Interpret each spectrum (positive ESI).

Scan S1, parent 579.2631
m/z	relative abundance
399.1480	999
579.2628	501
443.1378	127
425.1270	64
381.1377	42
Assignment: Unknown.

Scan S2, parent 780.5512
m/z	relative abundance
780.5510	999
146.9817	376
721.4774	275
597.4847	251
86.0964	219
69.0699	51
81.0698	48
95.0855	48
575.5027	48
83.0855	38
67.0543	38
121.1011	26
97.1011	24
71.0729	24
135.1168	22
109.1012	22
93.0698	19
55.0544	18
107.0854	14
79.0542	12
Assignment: Composition C42H80NNaO8P+; not identified further.
Fragment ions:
- m/z 780.5510 C42H80NNaO8P+ precursor
- m/z 721.4774 C39H71NaO8P+ (C3H9N lost)
- m/z 146.9817 C2H5NaO4P+
- m/z 135.1168 C10H15+
- m/z 121.1011 C9H13+
- m/z 109.1012 C8H13+
- m/z 97.1011 C7H13+
- m/z 95.0855 C7H11+
- m/z 93.0698 C7H9+
- m/z 86.0964 C5H12N+
- m/z 83.0855 C6H11+
- m/z 81.0698 C6H9+
- m/z 69.0699 C5H9+
- m/z 67.0543 C5H7+
- m/z 55.0544 C4H7+

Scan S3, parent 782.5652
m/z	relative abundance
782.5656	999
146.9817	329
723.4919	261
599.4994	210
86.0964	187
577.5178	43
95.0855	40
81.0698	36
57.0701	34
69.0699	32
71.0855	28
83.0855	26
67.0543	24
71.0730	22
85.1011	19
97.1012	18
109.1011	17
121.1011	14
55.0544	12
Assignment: Tentative composition C42H82NNaO8P+. Likely class: Glycerophospholipids.
Fragment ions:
- m/z 782.5656 C42H82NNaO8P+ precursor
- m/z 723.4919 C39H73NaO8P+ (C3H9N lost)
- m/z 599.4994 C37H68NaO4+ (C5H14NO4P lost)
- m/z 146.9817 C2H5NaO4P+
- m/z 121.1011 C9H13+
- m/z 109.1011 C8H13+
- m/z 97.1012 C7H13+
- m/z 95.0855 C7H11+
- m/z 86.0964 C5H12N+
- m/z 85.1011 C6H13+
- m/z 83.0855 C6H11+
- m/z 81.0698 C6H9+
- m/z 71.0855 C5H11+
- m/z 69.0699 C5H9+
- m/z 67.0543 C5H7+
- m/z 57.0701 C4H9+

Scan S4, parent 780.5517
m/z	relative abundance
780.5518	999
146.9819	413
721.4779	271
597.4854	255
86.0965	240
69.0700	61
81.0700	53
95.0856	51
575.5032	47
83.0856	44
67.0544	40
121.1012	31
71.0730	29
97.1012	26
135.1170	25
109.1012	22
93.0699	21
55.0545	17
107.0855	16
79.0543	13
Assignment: Composition C42H80NNaO8P+; not identified further. Likely class: Glycerophospholipids.
Fragment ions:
- m/z 780.5518 C42H80NNaO8P+ precursor
- m/z 721.4779 C39H71NaO8P+ (C3H9N lost)
- m/z 575.5032 C37H67O4+
- m/z 146.9819 C2H5NaO4P+
- m/z 135.1170 C10H15+
- m/z 121.1012 C9H13+
- m/z 109.1012 C8H13+
- m/z 97.1012 C7H13+
- m/z 95.0856 C7H11+
- m/z 93.0699 C7H9+
- m/z 86.0965 C5H12N+
- m/z 83.0856 C6H11+
- m/z 81.0700 C6H9+
- m/z 69.0700 C5H9+
- m/z 67.0544 C5H7+
- m/z 55.0545 C4H7+

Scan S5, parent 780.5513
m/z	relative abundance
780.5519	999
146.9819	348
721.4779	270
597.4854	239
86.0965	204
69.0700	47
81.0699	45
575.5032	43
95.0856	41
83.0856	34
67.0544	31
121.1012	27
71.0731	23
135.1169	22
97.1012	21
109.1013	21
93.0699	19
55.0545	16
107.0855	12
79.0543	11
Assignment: Composition C42H80NNaO8P+; not identified further. Likely class: Glycerophospholipids.
Fragment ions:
- m/z 780.5519 C42H80NNaO8P+ precursor
- m/z 721.4779 C39H71NaO8P+ (C3H9N lost)
- m/z 575.5032 C37H67O4+
- m/z 146.9819 C2H5NaO4P+
- m/z 135.1169 C10H15+
- m/z 121.1012 C9H13+
- m/z 109.1013 C8H13+
- m/z 97.1012 C7H13+
- m/z 95.0856 C7H11+
- m/z 93.0699 C7H9+
- m/z 86.0965 C5H12N+
- m/z 83.0856 C6H11+
- m/z 81.0699 C6H9+
- m/z 69.0700 C5H9+
- m/z 67.0544 C5H7+
- m/z 55.0545 C4H7+

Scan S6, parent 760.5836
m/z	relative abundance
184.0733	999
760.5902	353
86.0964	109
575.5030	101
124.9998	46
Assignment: PC 34:1, C42H82NO8P, [M+H]+; phosphatidylcholine by its class-specific fragments.
Fragment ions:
- m/z 760.5902 C42H83NO8P+ precursor
- m/z 575.5030 C37H67O4+ (C5H16NO4P lost)
- m/z 184.0733 C5H15NO4P+
- m/z 124.9998 C2H6O4P+
- m/z 86.0964 C5H12N+

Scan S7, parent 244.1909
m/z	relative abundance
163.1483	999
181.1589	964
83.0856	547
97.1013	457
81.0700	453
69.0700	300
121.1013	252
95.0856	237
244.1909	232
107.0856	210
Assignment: Composition C13H26NO3+; not identified further.
Fragment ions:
- m/z 244.1909 C13H26NO3+ precursor
- m/z 181.1589 C12H21O+ (CH5NO2 lost)
- m/z 163.1483 C12H19+ (CH7NO3 lost)
- m/z 121.1013 C9H13+ (C4H13NO3 lost)
- m/z 107.0856 C8H11+ (C5H15NO3 lost)
- m/z 97.1013 C7H13+ (C6H13NO3 lost)
- m/z 95.0856 C7H11+ (C6H15NO3 lost)
- m/z 83.0856 C6H11+ (C7H15NO3 lost)
- m/z 81.0700 C6H9+ (C7H17NO3 lost)
- m/z 69.0700 C5H9+ (C8H17NO3 lost)

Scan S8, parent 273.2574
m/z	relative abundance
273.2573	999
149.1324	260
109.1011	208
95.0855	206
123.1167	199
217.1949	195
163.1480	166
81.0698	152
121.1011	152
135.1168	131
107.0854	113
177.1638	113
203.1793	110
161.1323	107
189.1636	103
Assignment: Composition C20H33+; not identified further.
Fragment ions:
- m/z 273.2573 C20H33+ precursor
- m/z 217.1949 C16H25+ (C4H8 lost)
- m/z 203.1793 C15H23+ (C5H10 lost)
- m/z 189.1636 C14H21+ (C6H12 lost)
- m/z 177.1638 C13H21+ (C7H12 lost)
- m/z 163.1480 C12H19+ (C8H14 lost)
- m/z 161.1323 C12H17+ (C8H16 lost)
- m/z 149.1324 C11H17+ (C9H16 lost)
- m/z 135.1168 C10H15+ (C10H18 lost)
- m/z 123.1167 C9H15+ (C11H18 lost)
- m/z 121.1011 C9H13+ (C11H20 lost)
- m/z 109.1011 C8H13+ (C12H20 lost)
- m/z 107.0854 C8H11+ (C12H22 lost)
- m/z 95.0855 C7H11+ (C13H22 lost)
- m/z 81.0698 C6H9+ (C14H24 lost)

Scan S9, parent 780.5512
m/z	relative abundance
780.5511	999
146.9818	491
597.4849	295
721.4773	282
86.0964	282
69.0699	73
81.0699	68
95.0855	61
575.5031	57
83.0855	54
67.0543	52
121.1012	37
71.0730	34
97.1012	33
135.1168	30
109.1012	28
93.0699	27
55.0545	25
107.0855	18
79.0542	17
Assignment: Composition C42H80NNaO8P+; not identified further. Likely class: Glycerophospholipids.
Fragment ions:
- m/z 780.5511 C42H80NNaO8P+ precursor
- m/z 721.4773 C39H71NaO8P+ (C3H9N lost)
- m/z 575.5031 C37H67O4+
- m/z 146.9818 C2H5NaO4P+
- m/z 135.1168 C10H15+
- m/z 121.1012 C9H13+
- m/z 109.1012 C8H13+
- m/z 97.1012 C7H13+
- m/z 95.0855 C7H11+
- m/z 93.0699 C7H9+
- m/z 86.0964 C5H12N+
- m/z 83.0855 C6H11+
- m/z 81.0699 C6H9+
- m/z 69.0699 C5H9+
- m/z 67.0543 C5H7+
- m/z 55.0545 C4H7+

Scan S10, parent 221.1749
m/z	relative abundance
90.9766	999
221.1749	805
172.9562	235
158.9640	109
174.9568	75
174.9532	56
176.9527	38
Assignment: Unassigned.

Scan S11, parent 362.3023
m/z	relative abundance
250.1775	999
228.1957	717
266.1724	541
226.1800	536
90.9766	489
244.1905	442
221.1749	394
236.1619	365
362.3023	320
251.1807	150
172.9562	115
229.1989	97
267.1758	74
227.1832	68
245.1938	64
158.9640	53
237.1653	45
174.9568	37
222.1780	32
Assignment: Unassigned.

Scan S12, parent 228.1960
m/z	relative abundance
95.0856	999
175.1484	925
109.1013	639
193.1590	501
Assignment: Composition C13H26NO2+; not identified further.
Fragment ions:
- m/z 193.1590 C13H21O+ (H2O + NH3 lost)
- m/z 175.1484 C13H19+ (2 H2O + NH3 lost)
- m/z 109.1013 C8H13+ (C5H13NO2 lost)
- m/z 95.0856 C7H11+ (C6H15NO2 lost)

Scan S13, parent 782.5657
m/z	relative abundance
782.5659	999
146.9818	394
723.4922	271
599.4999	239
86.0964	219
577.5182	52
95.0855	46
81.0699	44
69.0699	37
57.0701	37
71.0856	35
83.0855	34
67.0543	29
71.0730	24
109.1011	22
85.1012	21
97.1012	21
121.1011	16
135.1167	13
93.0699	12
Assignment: Tentative composition C42H82NNaO8P+.
Fragment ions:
- m/z 782.5659 C42H82NNaO8P+ precursor
- m/z 723.4922 C39H73NaO8P+ (C3H9N lost)
- m/z 599.4999 C37H68NaO4+ (C5H14NO4P lost)
- m/z 146.9818 C2H5NaO4P+
- m/z 121.1011 C9H13+
- m/z 109.1011 C8H13+
- m/z 97.1012 C7H13+
- m/z 95.0855 C7H11+
- m/z 86.0964 C5H12N+
- m/z 85.1012 C6H13+
- m/z 83.0855 C6H11+
- m/z 81.0699 C6H9+
- m/z 71.0856 C5H11+
- m/z 69.0699 C5H9+
- m/z 67.0543 C5H7+
- m/z 57.0701 C4H9+

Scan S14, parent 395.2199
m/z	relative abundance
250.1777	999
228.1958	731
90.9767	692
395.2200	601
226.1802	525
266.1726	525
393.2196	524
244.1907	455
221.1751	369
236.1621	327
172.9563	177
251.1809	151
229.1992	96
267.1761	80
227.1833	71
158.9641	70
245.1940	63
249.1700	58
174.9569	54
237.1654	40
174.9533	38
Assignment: No confident match or formula.

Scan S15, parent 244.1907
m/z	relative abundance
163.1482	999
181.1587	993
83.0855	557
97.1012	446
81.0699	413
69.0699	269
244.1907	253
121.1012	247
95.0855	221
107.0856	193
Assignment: Composition C13H26NO3+; not identified further.
Fragment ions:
- m/z 244.1907 C13H26NO3+ precursor
- m/z 181.1587 C12H21O+ (CH5NO2 lost)
- m/z 163.1482 C12H19+ (CH7NO3 lost)
- m/z 121.1012 C9H13+ (C4H13NO3 lost)
- m/z 107.0856 C8H11+ (C5H15NO3 lost)
- m/z 97.1012 C7H13+ (C6H13NO3 lost)
- m/z 95.0855 C7H11+ (C6H15NO3 lost)
- m/z 83.0855 C6H11+ (C7H15NO3 lost)
- m/z 81.0699 C6H9+ (C7H17NO3 lost)
- m/z 69.0699 C5H9+ (C8H17NO3 lost)

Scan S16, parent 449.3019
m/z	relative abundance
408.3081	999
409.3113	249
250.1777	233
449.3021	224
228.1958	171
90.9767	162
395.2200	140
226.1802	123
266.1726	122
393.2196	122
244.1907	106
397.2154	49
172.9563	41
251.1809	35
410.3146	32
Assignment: No annotation.

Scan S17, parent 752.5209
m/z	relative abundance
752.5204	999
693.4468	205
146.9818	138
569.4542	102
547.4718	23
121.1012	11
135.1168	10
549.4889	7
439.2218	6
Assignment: Likely formula C40H76NO8P ([M+Na]+, ion C40H76NNaO8P+). Likely class: Glycerophospholipids.
Fragment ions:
- m/z 752.5204 C40H76NNaO8P+ precursor
- m/z 693.4468 C37H67NaO8P+ (C3H9N lost)
- m/z 547.4718 C35H63O4+
- m/z 146.9818 C2H5NaO4P+
- m/z 135.1168 C10H15+
- m/z 121.1012 C9H13+

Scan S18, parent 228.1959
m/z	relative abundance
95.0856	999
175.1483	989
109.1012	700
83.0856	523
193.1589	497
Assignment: Composition C13H26NO2+; not identified further.
Fragment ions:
- m/z 193.1589 C13H21O+ (H2O + NH3 lost)
- m/z 175.1483 C13H19+ (2 H2O + NH3 lost)
- m/z 109.1012 C8H13+ (C5H13NO2 lost)
- m/z 95.0856 C7H11+ (C6H15NO2 lost)
- m/z 83.0856 C6H11+ (C7H15NO2 lost)

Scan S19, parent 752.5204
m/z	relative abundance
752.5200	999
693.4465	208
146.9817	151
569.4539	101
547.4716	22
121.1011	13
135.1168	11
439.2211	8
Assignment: Likely formula C40H76NO8P ([M+Na]+, ion C40H76NNaO8P+). Likely class: Glycerophospholipids.
Fragment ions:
- m/z 752.5200 C40H76NNaO8P+ precursor
- m/z 693.4465 C37H67NaO8P+ (C3H9N lost)
- m/z 547.4716 C35H63O4+
- m/z 146.9817 C2H5NaO4P+
- m/z 135.1168 C10H15+
- m/z 121.1011 C9H13+

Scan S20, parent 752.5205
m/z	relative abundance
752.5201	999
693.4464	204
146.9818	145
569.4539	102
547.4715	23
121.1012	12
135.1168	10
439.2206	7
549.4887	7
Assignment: Likely formula C40H76NO8P ([M+Na]+, ion C40H76NNaO8P+). Likely class: Glycerophospholipids.
Fragment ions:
- m/z 752.5201 C40H76NNaO8P+ precursor
- m/z 693.4464 C37H67NaO8P+ (C3H9N lost)
- m/z 146.9818 C2H5NaO4P+
- m/z 135.1168 C10H15+
- m/z 121.1012 C9H13+

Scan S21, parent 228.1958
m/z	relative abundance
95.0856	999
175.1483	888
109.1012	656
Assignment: Composition C13H26NO2+; not identified further.
Fragment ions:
- m/z 175.1483 C13H19+ (2 H2O + NH3 lost)
- m/z 109.1012 C8H13+ (C5H13NO2 lost)
- m/z 95.0856 C7H11+ (C6H15NO2 lost)

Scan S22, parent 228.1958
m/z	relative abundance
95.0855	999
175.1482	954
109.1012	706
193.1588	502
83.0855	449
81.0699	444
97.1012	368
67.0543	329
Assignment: Composition C13H26NO2+; not identified further.
Fragment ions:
- m/z 193.1588 C13H21O+ (H2O + NH3 lost)
- m/z 175.1482 C13H19+ (2 H2O + NH3 lost)
- m/z 109.1012 C8H13+ (C5H13NO2 lost)
- m/z 97.1012 C7H13+ (C6H13NO2 lost)
- m/z 95.0855 C7H11+ (C6H15NO2 lost)
- m/z 83.0855 C6H11+ (C7H15NO2 lost)
- m/z 81.0699 C6H9+ (C7H17NO2 lost)
- m/z 67.0543 C5H7+ (C8H19NO2 lost)

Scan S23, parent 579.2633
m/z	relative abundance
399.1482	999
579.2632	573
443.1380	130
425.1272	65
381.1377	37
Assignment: Not annotated.

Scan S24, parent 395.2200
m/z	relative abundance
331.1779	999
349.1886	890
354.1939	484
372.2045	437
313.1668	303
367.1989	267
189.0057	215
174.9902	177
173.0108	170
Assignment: Unassigned.

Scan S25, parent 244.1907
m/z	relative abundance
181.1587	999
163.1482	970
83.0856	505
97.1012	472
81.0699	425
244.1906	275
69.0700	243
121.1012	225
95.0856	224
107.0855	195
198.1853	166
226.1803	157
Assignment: Composition C13H26NO3+; not identified further.
Fragment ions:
- m/z 244.1906 C13H26NO3+ precursor
- m/z 226.1803 C13H24NO2+ (H2O lost)
- m/z 198.1853 C12H24NO+ (CH2O2 lost)
- m/z 181.1587 C12H21O+ (CH5NO2 lost)
- m/z 163.1482 C12H19+ (CH7NO3 lost)
- m/z 121.1012 C9H13+ (C4H13NO3 lost)
- m/z 107.0855 C8H11+ (C5H15NO3 lost)
- m/z 97.1012 C7H13+ (C6H13NO3 lost)
- m/z 95.0856 C7H11+ (C6H15NO3 lost)
- m/z 83.0856 C6H11+ (C7H15NO3 lost)
- m/z 81.0699 C6H9+ (C7H17NO3 lost)
- m/z 69.0700 C5H9+ (C8H17NO3 lost)
